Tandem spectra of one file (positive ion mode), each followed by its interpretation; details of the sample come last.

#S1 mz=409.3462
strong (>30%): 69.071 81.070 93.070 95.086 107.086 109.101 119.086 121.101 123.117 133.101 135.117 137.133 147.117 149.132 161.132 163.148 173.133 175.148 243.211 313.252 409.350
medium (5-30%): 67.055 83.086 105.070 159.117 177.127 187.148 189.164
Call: No annotation. tR 10.1 min.

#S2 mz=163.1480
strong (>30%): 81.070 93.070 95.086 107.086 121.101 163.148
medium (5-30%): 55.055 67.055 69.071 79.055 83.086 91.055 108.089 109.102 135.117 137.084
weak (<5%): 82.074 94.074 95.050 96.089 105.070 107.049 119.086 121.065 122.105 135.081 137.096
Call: Composition C12H19+; not identified further. Estimated probability 1.00. Co-elutes with S1, which gives this ion as a fragment: possibly formed in the source. tR 10.2 min.
Fragment ions: 163.148 C12H19+ precursor | 109.102 C8H13+ | 107.086 C8H11+ | 105.070 C8H9+ | 95.086 C7H11+ | 93.070 C7H9+ | 91.055 C7H7+ | 83.086 C6H11+ | 81.070 C6H9+ | 79.055 C6H7+ | 69.071 C5H9+ | 67.055 C5H7+ | 55.055 C4H7+

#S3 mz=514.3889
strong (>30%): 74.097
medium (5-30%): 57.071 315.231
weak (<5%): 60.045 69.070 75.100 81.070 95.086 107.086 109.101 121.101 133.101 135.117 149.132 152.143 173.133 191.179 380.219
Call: Composition C32H52NO4+; not identified further. Estimated probability 0.94. tR 10.4 min.
Fragment ions: 57.071 C4H9+

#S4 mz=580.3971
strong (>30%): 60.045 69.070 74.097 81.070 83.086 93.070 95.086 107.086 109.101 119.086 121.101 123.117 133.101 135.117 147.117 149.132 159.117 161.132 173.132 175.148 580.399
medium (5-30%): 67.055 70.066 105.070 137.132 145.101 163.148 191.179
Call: Composition C34H55NNaO5+; not identified further. This ion alone may not settle the call. Estimated probability 0.94. tR 10.1 min.
Fragment ions: 580.399 C34H55NNaO5+ precursor | 191.179 C14H23+ | 175.148 C13H19+ | 163.148 C12H19+ | 137.132 C10H17+ | 119.086 C9H11+ | 109.101 C8H13+ | 107.086 C8H11+ | 105.070 C8H9+ | 95.086 C7H11+ | 93.070 C7H9+ | 83.086 C6H11+ | 81.070 C6H9+ | 74.097 C4H12N+ | 70.066 C4H8N+ | 69.070 C5H9+ | 67.055 C5H7+ | 60.045 C2H6NO+

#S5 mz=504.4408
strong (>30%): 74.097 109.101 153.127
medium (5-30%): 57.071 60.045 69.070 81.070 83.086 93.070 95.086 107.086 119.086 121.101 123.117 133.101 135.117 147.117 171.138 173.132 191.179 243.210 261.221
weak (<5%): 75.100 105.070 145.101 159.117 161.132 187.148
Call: Composition C32H58NO3+; not identified further. Estimated probability 0.99. tR 10.4 min.
Fragment ions: 261.221 C18H29O+ | 243.210 C18H27+ | 191.179 C14H23+ | 187.148 C14H19+ | 171.138 C10H19O2+ | 153.127 C10H17O+ | 119.086 C9H11+ | 109.101 C8H13+ | 107.086 C8H11+ | 105.070 C8H9+ | 95.086 C7H11+ | 93.070 C7H9+ | 83.086 C6H11+ | 81.070 C6H9+ | 69.070 C5H9+ | 57.071 C4H9+

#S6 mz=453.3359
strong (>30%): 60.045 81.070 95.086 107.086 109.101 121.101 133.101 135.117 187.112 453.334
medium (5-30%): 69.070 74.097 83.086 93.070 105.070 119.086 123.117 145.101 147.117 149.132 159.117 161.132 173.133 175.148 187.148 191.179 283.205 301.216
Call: Composition C30H45O3+; not identified further. Estimated probability 1.00. tR 10.4 min.
Fragment ions: 453.334 C30H45O3+ precursor | 301.216 C20H29O2+ | 283.205 C20H27O+ | 191.179 C14H23+ | 187.148 C14H19+ | 187.112 C13H15O+ | 175.148 C13H19+ | 119.086 C9H11+ | 109.101 C8H13+ | 107.086 C8H11+ | 105.070 C8H9+ | 95.086 C7H11+ | 93.070 C7H9+ | 83.086 C6H11+ | 81.070 C6H9+ | 69.070 C5H9+

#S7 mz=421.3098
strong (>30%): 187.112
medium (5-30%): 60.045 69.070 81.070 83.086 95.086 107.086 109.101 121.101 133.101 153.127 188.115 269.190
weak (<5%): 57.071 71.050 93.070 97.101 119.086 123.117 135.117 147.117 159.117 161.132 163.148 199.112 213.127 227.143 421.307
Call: Composition C29H41O2+; not identified further. Likely class: Prenol lipids. Estimated probability 0.99. tR 10.3 min.
Fragment ions: 421.307 C29H41O2+ precursor | 269.190 C19H25O+ | 213.127 C15H17O+ | 199.112 C14H15O+ | 187.112 C13H15O+ | 153.127 C10H17O+ | 119.086 C9H11+ | 109.101 C8H13+ | 107.086 C8H11+ | 95.086 C7H11+ | 83.086 C6H11+ | 81.070 C6H9+ | 69.070 C5H9+

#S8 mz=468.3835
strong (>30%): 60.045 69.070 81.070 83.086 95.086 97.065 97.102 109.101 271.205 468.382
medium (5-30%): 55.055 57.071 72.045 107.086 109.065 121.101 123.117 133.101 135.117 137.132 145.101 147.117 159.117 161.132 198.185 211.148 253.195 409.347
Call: Composition C31H50NO2+; not identified further. This ion alone may not settle the call. Estimated probability 0.95. tR 10.3 min.
Fragment ions: 468.382 C31H50NO2+ precursor | 409.347 C29H45O+ | 271.205 C19H27O+ | 253.195 C19H25+ | 211.148 C16H19+ | 198.185 C12H24NO+ | 137.132 C10H17+ | 109.101 C8H13+ | 109.065 C7H9O+ | 107.086 C8H11+ | 97.102 C7H13+ | 97.065 C6H9O+ | 95.086 C7H11+ | 83.086 C6H11+ | 81.070 C6H9+ | 72.045 C3H6NO+ | 69.070 C5H9+ | 60.045 C2H6NO+ | 57.071 C4H9+ | 55.055 C4H7+

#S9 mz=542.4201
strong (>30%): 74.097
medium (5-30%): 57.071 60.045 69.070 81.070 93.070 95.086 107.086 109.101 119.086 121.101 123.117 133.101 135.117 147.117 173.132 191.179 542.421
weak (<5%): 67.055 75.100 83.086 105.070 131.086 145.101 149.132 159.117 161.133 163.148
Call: Composition C34H56NO4+; not identified further. Estimated probability 0.99. tR 10.2 min.
Fragment ions: 542.421 C34H56NO4+ precursor | 191.179 C14H23+ | 119.086 C9H11+ | 109.101 C8H13+ | 107.086 C8H11+ | 105.070 C8H9+ | 95.086 C7H11+ | 93.070 C7H9+ | 83.086 C6H11+ | 81.070 C6H9+ | 69.070 C5H9+ | 57.071 C4H9+

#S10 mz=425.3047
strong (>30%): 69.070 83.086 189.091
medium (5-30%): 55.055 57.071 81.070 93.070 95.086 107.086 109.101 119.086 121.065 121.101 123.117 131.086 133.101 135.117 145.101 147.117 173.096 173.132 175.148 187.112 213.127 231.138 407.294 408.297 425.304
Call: Composition C28H41O3+; not identified further. Estimated probability 1.00. tR 10.1 min.
Fragment ions: 425.304 C28H41O3+ precursor | 407.294 C28H39O2+ | 231.138 C15H19O2+ | 213.127 C15H17O+ | 189.091 C12H13O2+ | 187.112 C13H15O+ | 175.148 C13H19+ | 173.096 C12H13O+ | 121.065 C8H9O+ | 119.086 C9H11+ | 109.101 C8H13+ | 107.086 C8H11+ | 95.086 C7H11+ | 93.070 C7H9+ | 83.086 C6H11+ | 81.070 C6H9+ | 69.070 C5H9+ | 57.071 C4H9+ | 55.055 C4H7+

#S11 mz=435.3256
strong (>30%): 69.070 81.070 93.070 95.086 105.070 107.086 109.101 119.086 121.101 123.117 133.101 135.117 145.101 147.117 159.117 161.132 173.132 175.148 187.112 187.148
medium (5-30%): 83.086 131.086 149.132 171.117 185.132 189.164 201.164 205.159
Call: Composition C30H43O2+; not identified further. Likely class: Prenol lipids. Estimated probability 0.99. tR 10.3 min.
Fragment ions: 205.159 C14H21O+ | 201.164 C15H21+ | 189.164 C14H21+ | 187.148 C14H19+ | 187.112 C13H15O+ | 175.148 C13H19+ | 119.086 C9H11+ | 109.101 C8H13+ | 107.086 C8H11+ | 105.070 C8H9+ | 95.086 C7H11+ | 93.070 C7H9+ | 83.086 C6H11+ | 81.070 C6H9+ | 69.070 C5H9+

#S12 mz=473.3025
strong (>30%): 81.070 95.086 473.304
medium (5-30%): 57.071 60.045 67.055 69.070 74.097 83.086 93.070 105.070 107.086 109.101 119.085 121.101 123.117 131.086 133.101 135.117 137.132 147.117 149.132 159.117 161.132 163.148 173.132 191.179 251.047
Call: Composition C30H42NaO3+; not identified further. This ion alone may not settle the call. Estimated probability 0.94. tR 10.2 min.
Fragment ions: 473.304 C30H42NaO3+ precursor | 191.179 C14H23+ | 163.148 C12H19+ | 137.132 C10H17+ | 119.085 C9H11+ | 109.101 C8H13+ | 107.086 C8H11+ | 105.070 C8H9+ | 95.086 C7H11+ | 93.070 C7H9+ | 83.086 C6H11+ | 81.070 C6H9+ | 69.070 C5H9+ | 67.055 C5H7+ | 57.071 C4H9+

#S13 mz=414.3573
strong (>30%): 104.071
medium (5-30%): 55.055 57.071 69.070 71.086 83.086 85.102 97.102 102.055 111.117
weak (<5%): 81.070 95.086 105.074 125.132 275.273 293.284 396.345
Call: Composition C24H48NO4+; not identified further. Estimated probability 1.00. tR 10.2 min.
Fragment ions: 111.117 C8H15+ | 104.071 C4H10NO2+ | 102.055 C4H8NO2+ | 97.102 C7H13+ | 85.102 C6H13+ | 83.086 C6H11+ | 71.086 C5H11+ | 69.070 C5H9+ | 57.071 C4H9+ | 55.055 C4H7+

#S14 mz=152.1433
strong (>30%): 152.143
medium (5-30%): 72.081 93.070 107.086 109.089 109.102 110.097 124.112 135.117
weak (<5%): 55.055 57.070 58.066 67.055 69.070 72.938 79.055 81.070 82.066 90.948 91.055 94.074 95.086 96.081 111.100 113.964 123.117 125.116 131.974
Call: Composition C10H18N+; not identified further. Estimated probability 1.00. tR 10.4 min.
Fragment ions: 152.143 C10H18N+ precursor | 124.112 C8H14N+ | 110.097 C7H12N+ | 109.102 C8H13+ | 107.086 C8H11+ | 96.081 C6H10N+ | 95.086 C7H11+ | 93.070 C7H9+ | 82.066 C5H8N+ | 81.070 C6H9+ | 79.055 C6H7+ | 72.081 C4H10N+ | 69.070 C5H9+ | 67.055 C5H7+

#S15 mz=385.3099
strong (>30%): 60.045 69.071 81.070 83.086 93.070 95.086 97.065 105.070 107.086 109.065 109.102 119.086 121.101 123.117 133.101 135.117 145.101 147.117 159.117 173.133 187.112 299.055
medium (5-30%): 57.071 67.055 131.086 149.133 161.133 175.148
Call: Ion C26H41O2+, likely [M+H]+ of C26H40O2; structure open. Likely class: Steroids and steroid derivatives. Estimated probability 0.93. tR 10.2 min.
Chance of each structure for C26H40O2 [M+H]+: CC(C=CC(C)(C)O)C1CCC2C3CCC4=CC(=O)CCC4(C)C3CCC12C, p=0.10 | none of these, p=0.90
Fragment ions: 187.112 C13H15O+ | 175.148 C13H19+ | 119.086 C9H11+ | 109.102 C8H13+ | 109.065 C7H9O+ | 107.086 C8H11+ | 105.070 C8H9+ | 97.065 C6H9O+ | 95.086 C7H11+ | 93.070 C7H9+ | 83.086 C6H11+ | 81.070 C6H9+ | 69.071 C5H9+ | 67.055 C5H7+ | 57.071 C4H9+

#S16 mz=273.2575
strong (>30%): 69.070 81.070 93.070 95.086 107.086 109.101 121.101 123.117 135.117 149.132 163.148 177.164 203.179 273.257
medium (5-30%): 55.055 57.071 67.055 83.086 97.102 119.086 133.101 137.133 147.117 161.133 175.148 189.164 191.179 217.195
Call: Composition C20H33+; not identified further. Estimated probability 1.00. tR 10.0 min.
Fragment ions: 273.257 C20H33+ precursor | 217.195 C16H25+ | 203.179 C15H23+ | 191.179 C14H23+ | 189.164 C14H21+ | 177.164 C13H21+ | 175.148 C13H19+ | 163.148 C12H19+ | 137.133 C10H17+ | 119.086 C9H11+ | 109.101 C8H13+ | 107.086 C8H11+ | 97.102 C7H13+ | 95.086 C7H11+ | 93.070 C7H9+ | 83.086 C6H11+ | 81.070 C6H9+ | 69.070 C5H9+ | 67.055 C5H7+ | 57.071 C4H9+ | 55.055 C4H7+

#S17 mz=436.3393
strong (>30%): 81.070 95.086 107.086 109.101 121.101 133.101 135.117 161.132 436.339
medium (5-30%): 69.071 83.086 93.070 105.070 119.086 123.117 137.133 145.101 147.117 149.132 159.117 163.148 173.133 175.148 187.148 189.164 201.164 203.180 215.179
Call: Composition C24H47NNaO4+; not identified further. This ion alone may not settle the call. Estimated probability 0.94. tR 10.2 min.
Fragment ions: 436.339 C24H47NNaO4+ precursor | 215.179 C16H23+ | 203.180 C15H23+ | 201.164 C15H21+ | 189.164 C14H21+ | 187.148 C14H19+ | 175.148 C13H19+ | 163.148 C12H19+ | 137.133 C10H17+ | 119.086 C9H11+ | 109.101 C8H13+ | 107.086 C8H11+ | 105.070 C8H9+ | 95.086 C7H11+ | 93.070 C7H9+ | 83.086 C6H11+ | 81.070 C6H9+ | 69.071 C5H9+

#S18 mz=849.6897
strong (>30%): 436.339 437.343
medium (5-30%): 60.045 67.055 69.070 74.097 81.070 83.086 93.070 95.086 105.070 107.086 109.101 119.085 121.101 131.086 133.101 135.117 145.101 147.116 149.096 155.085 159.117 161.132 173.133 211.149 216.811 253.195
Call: Ion C48H94N2NaO8+, likely [2M+Na]+ of C24H47NO4; structure open. Likely class: Carboxylic acids and derivatives. This ion alone may not settle the call. Estimated probability 0.91. tR 10.2 min.
Fragment ions: 436.339 C24H47NNaO4+ | 253.195 C19H25+ | 211.149 C16H19+ | 155.085 C12H11+ | 149.096 C10H13O+ | 119.085 C9H11+ | 109.101 C8H13+ | 107.086 C8H11+ | 105.070 C8H9+ | 95.086 C7H11+ | 93.070 C7H9+ | 83.086 C6H11+ | 81.070 C6H9+ | 74.097 C4H12N+ | 69.070 C5H9+ | 67.055 C5H7+ | 60.045 C2H6NO+

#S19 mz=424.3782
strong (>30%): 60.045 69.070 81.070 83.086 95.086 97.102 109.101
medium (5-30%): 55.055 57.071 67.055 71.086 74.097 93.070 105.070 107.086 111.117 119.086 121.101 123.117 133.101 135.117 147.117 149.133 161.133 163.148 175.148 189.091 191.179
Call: Composition C26H50NO3+; not identified further. Estimated probability 0.94. tR 10.3 min.
Fragment ions: 191.179 C14H23+ | 175.148 C13H19+ | 163.148 C12H19+ | 119.086 C9H11+ | 111.117 C8H15+ | 109.101 C8H13+ | 107.086 C8H11+ | 105.070 C8H9+ | 97.102 C7H13+ | 95.086 C7H11+ | 93.070 C7H9+ | 83.086 C6H11+ | 81.070 C6H9+ | 74.097 C4H12N+ | 71.086 C5H11+ | 69.070 C5H9+ | 67.055 C5H7+ | 60.045 C2H6NO+ | 57.071 C4H9+ | 55.055 C4H7+

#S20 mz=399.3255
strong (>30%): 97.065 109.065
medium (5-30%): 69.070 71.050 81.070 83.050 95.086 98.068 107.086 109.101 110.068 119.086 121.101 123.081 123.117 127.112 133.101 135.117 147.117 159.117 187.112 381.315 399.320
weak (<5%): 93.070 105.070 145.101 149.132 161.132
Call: Ion C27H43O2+, likely [M+H]+ of C27H42O2; structure open. Estimated probability 0.94. tR 10.4 min.
Chance of each structure for C27H42O2 [M+H]+: 3-oxocholest-4-en-26-al, CC(C=O)CCCC(C)C1CCC2C3CCC4=CC(=O)CCC4(C)C3CCC12C, p=0.13 | Cholest-4-ene-3,24-dione, CC(C)C(=O)CCC(C)C1CCC2C3CCC4=CC(=O)CCC4(C)C3CCC12C, p=0.07 | C=CC(C)(C)C(O)C(C)C1CCC2C3CCC4=CC(=O)CCC4(C)C3CCC12C, p=0.04 | C=CC(C)CC(O)C(C)C1CCC2C3CCC4=CC(=O)CCC4(C)C3CCC12C, p=0.04 | none of these, p=0.72
Fragment ions: 381.315 C27H41O+ | 187.112 C13H15O+ | 127.112 C8H15O+ | 123.081 C8H11O+ | 119.086 C9H11+ | 109.101 C8H13+ | 109.065 C7H9O+ | 107.086 C8H11+ | 105.070 C8H9+ | 97.065 C6H9O+ | 95.086 C7H11+ | 93.070 C7H9+ | 83.050 C5H7O+ | 81.070 C6H9+ | 71.050 C4H7O+ | 69.070 C5H9+

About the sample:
Source given for the study: environmental samples
Acquired on: Q Exactive HF
Preparation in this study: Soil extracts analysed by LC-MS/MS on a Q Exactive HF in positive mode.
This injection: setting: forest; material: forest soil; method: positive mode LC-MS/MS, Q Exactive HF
Dataset: Tuebingen Forest Soil Meta-Metabolome
Accession: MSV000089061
